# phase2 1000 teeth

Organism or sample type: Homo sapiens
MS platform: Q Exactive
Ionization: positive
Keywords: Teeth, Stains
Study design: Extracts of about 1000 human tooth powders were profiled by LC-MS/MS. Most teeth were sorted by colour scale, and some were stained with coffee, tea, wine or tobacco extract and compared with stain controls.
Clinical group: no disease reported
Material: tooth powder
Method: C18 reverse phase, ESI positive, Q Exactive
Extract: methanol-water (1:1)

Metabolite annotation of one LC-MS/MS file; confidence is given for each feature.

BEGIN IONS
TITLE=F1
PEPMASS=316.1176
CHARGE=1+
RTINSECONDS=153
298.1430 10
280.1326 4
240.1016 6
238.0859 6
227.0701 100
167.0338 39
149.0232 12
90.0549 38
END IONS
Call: Ion formula probably C17H18NO5+. Another ion of the same compound would help confirm this. Estimated probability 0.72.
Assigned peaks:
- 90.0549 = C3H8NO2+
- 149.0232 = C8H5O3+ (C9H13NO2 lost)
- 167.0338 = C8H7O4+ (C9H11NO lost)
- 227.0701 = C14H11O3+ (C3H7NO2 lost)
- 238.0859 = C15H12NO2+ (C2H6O3 lost)
- 240.1016 = C15H14NO2+ (C2H4O3 lost)

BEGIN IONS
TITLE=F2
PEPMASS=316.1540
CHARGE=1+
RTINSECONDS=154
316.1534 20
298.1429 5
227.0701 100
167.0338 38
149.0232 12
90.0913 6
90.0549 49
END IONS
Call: Ion C18H22NO4+, likely [M+H]+ of C18H21NO4; structure open. Class: Benzene and substituted derivatives. Estimated probability 0.94.
Assigned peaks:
- 90.0549 = C3H8NO2+
- 90.0913 = C4H12NO+
- 149.0232 = C8H5O3+ (C10H17NO lost)
- 167.0338 = C8H7O4+ (C10H15N lost)
- 227.0701 = C14H11O3+ (C4H11NO lost)
- 298.1429 = C18H20NO3+ (H2O lost)
- 316.1534 = C18H22NO4+ precursor

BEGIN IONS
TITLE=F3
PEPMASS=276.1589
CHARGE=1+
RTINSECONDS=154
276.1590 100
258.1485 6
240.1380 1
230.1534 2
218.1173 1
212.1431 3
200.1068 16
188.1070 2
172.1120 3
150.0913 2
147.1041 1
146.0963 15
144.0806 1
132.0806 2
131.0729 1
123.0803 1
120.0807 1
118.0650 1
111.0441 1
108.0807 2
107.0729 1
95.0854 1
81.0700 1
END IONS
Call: Ion C16H22NO3+, likely [M+H]+ of C16H21NO3; structure open. Estimated probability 0.85.
Assigned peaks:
- 81.0700 = C6H9+ (C10H13NO3 lost)
- 95.0854 = C7H11+ (C9H11NO3 lost)
- 108.0807 = C7H10N+ (C9H12O3 lost)
- 111.0441 = C6H7O2+ (C10H15NO lost)
- 118.0650 = C8H8N+ (C8H14O3 lost)
- 120.0807 = C8H10N+ (C8H12O3 lost)
- 123.0803 = C8H11O+ (C8H11NO2 lost)
- 132.0806 = C9H10N+ (C7H12O3 lost)
- 144.0806 = C10H10N+ (C6H12O3 lost)
- 146.0963 = C10H12N+ (C6H10O3 lost)
- 150.0913 = C9H12NO+ (C7H10O2 lost)
- 172.1120 = C12H14N+ (C4H8O3 lost)
- 188.1070 = C12H14NO+ (C4H8O2 lost)
- 200.1068 = C13H14NO+ (C3H8O2 lost)
- 212.1431 = C15H18N+ (CH2O2 + H2O lost)
- 218.1173 = C13H16NO2+ (C3H6O lost)
- 230.1534 = C15H20NO+ (CH2O2 lost)
- 240.1380 = C16H18NO+ (2 H2O lost)
- 258.1485 = C16H20NO2+ (H2O lost)
- 276.1590 = C16H22NO3+ precursor

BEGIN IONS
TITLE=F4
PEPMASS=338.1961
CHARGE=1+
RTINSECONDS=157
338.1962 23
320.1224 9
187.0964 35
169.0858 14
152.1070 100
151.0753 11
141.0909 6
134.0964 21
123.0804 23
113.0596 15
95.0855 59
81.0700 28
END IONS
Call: Ion formula probably C18H28NO5+. Estimated probability 0.77.
Assigned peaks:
- 81.0700 = C6H9+
- 95.0855 = C7H11+
- 113.0596 = C6H9O2+
- 123.0804 = C8H11O+
- 134.0964 = C9H12N+
- 141.0909 = C8H13O2+ (C10H15NO3 lost)
- 151.0753 = C9H11O2+ (C9H17NO3 lost)
- 152.1070 = C9H14NO+ (C9H14O4 lost)
- 169.0858 = C9H13O3+ (C9H15NO2 lost)
- 187.0964 = C9H15O4+ (C9H13NO lost)
- 338.1962 = C18H28NO5+ precursor

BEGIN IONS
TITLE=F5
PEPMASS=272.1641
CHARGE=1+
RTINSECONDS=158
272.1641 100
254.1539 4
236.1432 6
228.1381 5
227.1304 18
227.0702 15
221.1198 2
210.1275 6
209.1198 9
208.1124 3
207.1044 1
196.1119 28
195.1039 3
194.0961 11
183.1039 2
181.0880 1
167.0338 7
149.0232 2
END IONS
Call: Ion C17H22NO2+, likely [M+H]+ of C17H21NO2; structure open. Estimated probability 0.98.
Assigned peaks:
- 194.0961 = C14H12N+ (C3H10O2 lost)
- 196.1119 = C14H14N+ (C3H8O2 lost)
- 208.1124 = C15H14N+ (C2H8O2 lost)
- 209.1198 = C15H15N+•
- 210.1275 = C15H16N+ (C2H6O2 lost)
- 227.1304 = C15H17NO+•
- 228.1381 = C15H18NO+ (C2H4O lost)
- 236.1432 = C17H18N+ (2 H2O lost)
- 254.1539 = C17H20NO+ (H2O lost)
- 272.1641 = C17H22NO2+ precursor

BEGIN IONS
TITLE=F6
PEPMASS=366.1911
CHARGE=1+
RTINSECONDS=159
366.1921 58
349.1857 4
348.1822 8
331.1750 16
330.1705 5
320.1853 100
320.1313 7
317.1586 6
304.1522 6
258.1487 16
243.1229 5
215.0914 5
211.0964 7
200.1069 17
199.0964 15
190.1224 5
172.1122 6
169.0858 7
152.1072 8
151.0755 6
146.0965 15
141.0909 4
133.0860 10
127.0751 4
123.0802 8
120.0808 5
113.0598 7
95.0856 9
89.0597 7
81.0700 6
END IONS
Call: Ion C19H28NO6+, likely [M+H]+ of C19H27NO6; structure open. Estimated probability 0.81.
Candidates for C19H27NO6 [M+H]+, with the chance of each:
- Harzianic acid, CCCC=CC=CC(O)=C1C(=O)C(CC(O)(C(=O)O)C(C)C)N(C)C1=O (0.48)
- CCCC=CC=CC(=O)C1C(=O)C(CC(O)(C(=O)O)C(C)C)N(C)C1=O (0.04)
- something else (0.48)
Assigned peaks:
- 81.0700 = C6H9+
- 89.0597 = C4H9O2+
- 95.0856 = C7H11+
- 113.0598 = C6H9O2+
- 120.0808 = C8H10N+
- 123.0802 = C8H11O+
- 127.0751 = C7H11O2+
- 133.0860 = C6H13O3+
- 141.0909 = C8H13O2+
- 146.0965 = C10H12N+
- 151.0755 = C9H11O2+
- 152.1072 = C9H14NO+
- 169.0858 = C9H13O3+ (C10H15NO3 lost)
- 172.1122 = C12H14N+ (C7H14O6 lost)
- 190.1224 = C12H16NO+ (C7H12O5 lost)
- 199.0964 = C10H15O4+ (C9H13NO2 lost)
- 200.1069 = C13H14NO+ (C6H14O5 lost)
- 211.0964 = C11H15O4+ (C8H13NO2 lost)
- 215.0914 = C10H15O5+ (C9H13NO lost)
- 243.1229 = C12H19O5+ (C7H9NO lost)
- 258.1487 = C16H20NO2+ (C3H8O4 lost)
- 320.1853 = C18H26NO4+ (CH2O2 lost)
- 330.1705 = C19H24NO4+ (2 H2O lost)
- 366.1921 = C19H28NO6+ precursor

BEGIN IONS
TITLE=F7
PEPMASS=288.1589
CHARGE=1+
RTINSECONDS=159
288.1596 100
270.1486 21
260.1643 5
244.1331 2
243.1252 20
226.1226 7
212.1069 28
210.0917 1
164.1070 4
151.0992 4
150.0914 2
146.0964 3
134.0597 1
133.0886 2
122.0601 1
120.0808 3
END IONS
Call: Ion C17H22NO3+, likely [M+H]+ of C17H21NO3; structure open. Class: Benzene and substituted derivatives. Estimated probability 0.99.
Assigned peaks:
- 120.0808 = C8H10N+ (C9H12O3 lost)
- 122.0601 = C7H8NO+ (C10H14O2 lost)
- 134.0597 = C8H8NO+ (C9H14O2 lost)
- 146.0964 = C10H12N+ (C7H10O3 lost)
- 150.0914 = C9H12NO+ (C8H10O2 lost)
- 151.0992 = C9H13NO+•
- 164.1070 = C10H14NO+ (C7H8O2 lost)
- 210.0917 = C14H12NO+ (C3H10O2 lost)
- 212.1069 = C14H14NO+ (C3H8O2 lost)
- 226.1226 = C15H16NO+ (C2H6O2 lost)
- 243.1252 = C15H17NO2+•
- 244.1331 = C15H18NO2+ (C2H4O lost)
- 260.1643 = C16H22NO2+ (CO lost)
- 270.1486 = C17H20NO2+ (H2O lost)
- 288.1596 = C17H22NO3+ precursor

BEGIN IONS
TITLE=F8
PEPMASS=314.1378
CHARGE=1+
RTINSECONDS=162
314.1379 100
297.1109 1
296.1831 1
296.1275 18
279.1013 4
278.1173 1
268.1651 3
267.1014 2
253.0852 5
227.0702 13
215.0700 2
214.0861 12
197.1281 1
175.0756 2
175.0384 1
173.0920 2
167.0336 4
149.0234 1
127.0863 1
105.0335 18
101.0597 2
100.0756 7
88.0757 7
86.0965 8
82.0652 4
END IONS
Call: Composition C18H20NO4+; not identified further. Class: Benzene and substituted derivatives. Estimated probability 0.99.
Assigned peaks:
- 82.0652 = C5H8N+
- 86.0965 = C5H12N+
- 88.0757 = C4H10NO+
- 100.0756 = C5H10NO+
- 101.0597 = C5H9O2+
- 105.0335 = C7H5O+
- 149.0234 = C8H5O3+ (C10H15NO lost)
- 167.0336 = C8H7O4+ (C10H13N lost)
- 175.0384 = C10H7O3+ (C8H13NO lost)
- 175.0756 = C11H11O2+ (C7H9NO2 lost)
- 214.0861 = C13H12NO2+ (C5H8O2 lost)
- 215.0700 = C13H11O3+ (C5H9NO lost)
- 227.0702 = C14H11O3+ (C4H9NO lost)
- 253.0852 = C16H13O3+ (C2H7NO lost)
- 267.1014 = C17H15O3+ (CH5NO lost)
- 278.1173 = C18H16NO2+ (2 H2O lost)
- 279.1013 = C18H15O3+ (H2O + NH3 lost)
- 296.1275 = C18H18NO3+ (H2O lost)
- 297.1109 = C18H17O4+ (NH3 lost)
- 314.1379 = C18H20NO4+ precursor

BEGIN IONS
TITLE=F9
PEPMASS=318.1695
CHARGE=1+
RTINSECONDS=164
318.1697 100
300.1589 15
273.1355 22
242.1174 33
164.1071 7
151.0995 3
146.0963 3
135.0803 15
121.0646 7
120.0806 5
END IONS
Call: Composition C18H24NO4+; not identified further. Estimated probability 1.00.
Assigned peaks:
- 120.0806 = C8H10N+ (C10H14O4 lost)
- 121.0646 = C8H9O+ (C10H15NO3 lost)
- 135.0803 = C9H11O+ (C9H13NO3 lost)
- 146.0963 = C10H12N+ (C8H12O4 lost)
- 164.1071 = C10H14NO+ (C8H10O3 lost)
- 242.1174 = C15H16NO2+ (C3H8O2 lost)
- 273.1355 = C16H19NO3+•
- 300.1589 = C18H22NO3+ (H2O lost)
- 318.1697 = C18H24NO4+ precursor

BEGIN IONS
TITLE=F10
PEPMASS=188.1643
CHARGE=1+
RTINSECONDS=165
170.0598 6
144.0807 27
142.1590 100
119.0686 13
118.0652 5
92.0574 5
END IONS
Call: Ion C10H22NO2+, likely [M+H]+ of C10H21NO2; structure open. Class: Carboxylic acids and derivatives. Estimated probability 0.98.
Candidates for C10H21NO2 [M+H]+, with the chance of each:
- 2-Aminodecanoic acid, CCCCCCCCC(N)C(=O)O (0.43)
- 2-amino-8-methylnonanoic acid, CC(C)CCCCCC(N)C(=O)O (0.03)
- something else (0.54)
Assigned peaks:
- 142.1590 = C9H20N+ (CH2O2 lost)

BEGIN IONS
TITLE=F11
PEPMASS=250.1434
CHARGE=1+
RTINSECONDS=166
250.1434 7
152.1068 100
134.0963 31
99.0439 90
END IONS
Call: Composition C14H20NO3+; not identified further. Estimated probability 1.00.
Assigned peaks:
- 99.0439 = C5H7O2+ (C9H13NO lost)
- 134.0963 = C9H12N+ (C5H8O3 lost)
- 152.1068 = C9H14NO+ (C5H6O2 lost)
- 250.1434 = C14H20NO3+ precursor

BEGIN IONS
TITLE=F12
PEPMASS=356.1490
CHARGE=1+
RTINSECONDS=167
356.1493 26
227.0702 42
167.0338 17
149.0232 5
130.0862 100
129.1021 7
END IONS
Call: Ion formula probably C20H22NO5+. Estimated probability 0.69.
Assigned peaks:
- 130.0862 = C6H12NO2+
- 149.0232 = C8H5O3+
- 167.0338 = C8H7O4+ (C12H15NO lost)
- 227.0702 = C14H11O3+ (C6H11NO2 lost)
- 356.1493 = C20H22NO5+ precursor

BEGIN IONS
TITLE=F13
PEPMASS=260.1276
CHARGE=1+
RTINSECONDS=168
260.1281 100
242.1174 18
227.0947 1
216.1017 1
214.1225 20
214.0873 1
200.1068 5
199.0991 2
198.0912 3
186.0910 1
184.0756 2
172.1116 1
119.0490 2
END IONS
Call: Ion C15H18NO3+, likely [M+H]+ of C15H17NO3; structure open. Estimated probability 0.84.
Assigned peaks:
- 119.0490 = C8H7O+ (C7H11NO2 lost)
- 172.1116 = C12H14N+ (C3H4O3 lost)
- 184.0756 = C12H10NO+ (C3H8O2 lost)
- 186.0910 = C12H12NO+ (C3H6O2 lost)
- 198.0912 = C13H12NO+ (C2H6O2 lost)
- 199.0991 = C13H13NO+•
- 200.1068 = C13H14NO+ (C2H4O2 lost)
- 214.1225 = C14H16NO+ (CH2O2 lost)
- 216.1017 = C13H14NO2+ (C2H4O lost)
- 242.1174 = C15H16NO2+ (H2O lost)
- 260.1281 = C15H18NO3+ precursor

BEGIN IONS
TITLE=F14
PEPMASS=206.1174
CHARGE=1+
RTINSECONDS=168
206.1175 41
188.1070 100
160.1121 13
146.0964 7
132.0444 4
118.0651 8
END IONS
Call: Ion C12H16NO2+, likely [M+H]+ of C12H15NO2; structure open. Estimated probability 0.96.
Assigned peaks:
- 118.0651 = C8H8N+ (C4H8O2 lost)
- 132.0444 = C8H6NO+ (C4H10O lost)
- 146.0964 = C10H12N+ (C2H4O2 lost)
- 160.1121 = C11H14N+ (CH2O2 lost)
- 188.1070 = C12H14NO+ (H2O lost)
- 206.1175 = C12H16NO2+ precursor

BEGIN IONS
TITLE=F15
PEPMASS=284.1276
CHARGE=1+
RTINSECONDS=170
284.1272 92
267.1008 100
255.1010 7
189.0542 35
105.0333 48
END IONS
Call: Composition C17H18NO3+; not identified further. Estimated probability 0.97.
Assigned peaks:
- 105.0333 = C7H5O+ (C10H13NO2 lost)
- 189.0542 = C11H9O3+ (C6H9N lost)
- 255.1010 = C16H15O3+ (CH3N lost)
- 267.1008 = C17H15O3+ (NH3 lost)
- 284.1272 = C17H18NO3+ precursor

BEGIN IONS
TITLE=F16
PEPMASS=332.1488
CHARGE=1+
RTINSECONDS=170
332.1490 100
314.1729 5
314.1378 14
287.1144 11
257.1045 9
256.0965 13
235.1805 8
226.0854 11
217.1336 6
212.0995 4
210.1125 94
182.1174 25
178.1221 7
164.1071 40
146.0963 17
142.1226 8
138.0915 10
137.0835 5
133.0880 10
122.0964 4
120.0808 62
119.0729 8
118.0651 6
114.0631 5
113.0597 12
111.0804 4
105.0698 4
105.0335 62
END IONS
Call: Ion C18H22NO5+, likely [M+H]+ of C18H21NO5; structure open. Estimated probability 0.89.
Assigned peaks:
- 105.0335 = C7H5O+
- 105.0698 = C8H9+
- 111.0804 = C7H11O+
- 113.0597 = C6H9O2+
- 118.0651 = C8H8N+
- 120.0808 = C8H10N+
- 122.0964 = C8H12N+
- 138.0915 = C8H12NO+ (C10H10O4 lost)
- 142.1226 = C8H16NO+ (C10H6O4 lost)
- 146.0963 = C10H12N+ (C8H10O5 lost)
- 164.1071 = C10H14NO+ (C8H8O4 lost)
- 178.1221 = C11H16NO+ (C7H6O4 lost)
- 182.1174 = C10H16NO2+ (C8H6O3 lost)
- 210.1125 = C11H16NO3+ (C7H6O2 lost)
- 226.0854 = C14H12NO2+ (C4H10O3 lost)
- 256.0965 = C15H14NO3+ (C3H8O2 lost)
- 287.1144 = C16H17NO4+•
- 314.1378 = C18H20NO4+ (H2O lost)
- 332.1490 = C18H22NO5+ precursor

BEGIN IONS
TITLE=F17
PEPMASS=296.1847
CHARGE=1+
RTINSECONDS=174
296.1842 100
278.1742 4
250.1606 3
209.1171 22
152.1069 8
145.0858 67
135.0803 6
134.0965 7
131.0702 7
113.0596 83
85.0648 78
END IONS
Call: Composition C16H26NO4+; not identified further. Estimated probability 0.91.
Assigned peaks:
- 85.0648 = C5H9O+
- 113.0596 = C6H9O2+ (C10H17NO2 lost)
- 131.0702 = C6H11O3+ (C10H15NO lost)
- 134.0965 = C9H12N+ (C7H14O4 lost)
- 135.0803 = C9H11O+ (C7H15NO3 lost)
- 145.0858 = C7H13O3+ (C9H13NO lost)
- 152.1069 = C9H14NO+ (C7H12O3 lost)
- 209.1171 = C12H17O3+ (C4H9NO lost)
- 278.1742 = C16H24NO3+ (H2O lost)
- 296.1842 = C16H26NO4+ precursor

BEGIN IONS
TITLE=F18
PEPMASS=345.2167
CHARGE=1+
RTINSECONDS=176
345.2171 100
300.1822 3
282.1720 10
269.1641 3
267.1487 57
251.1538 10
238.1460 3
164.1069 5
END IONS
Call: Ion C20H29N2O3+, likely [M+H]+ of C20H28N2O3; structure open. Estimated probability 0.87.
Assigned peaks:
- 164.1069 = C10H14NO+ (C10H15NO2 lost)
- 251.1538 = C17H19N2+ (C3H10O3 lost)
- 267.1487 = C17H19N2O+ (C3H10O2 lost)
- 269.1641 = C17H21N2O+ (C3H8O2 lost)
- 282.1720 = C18H22N2O+•
- 345.2171 = C20H29N2O3+ precursor
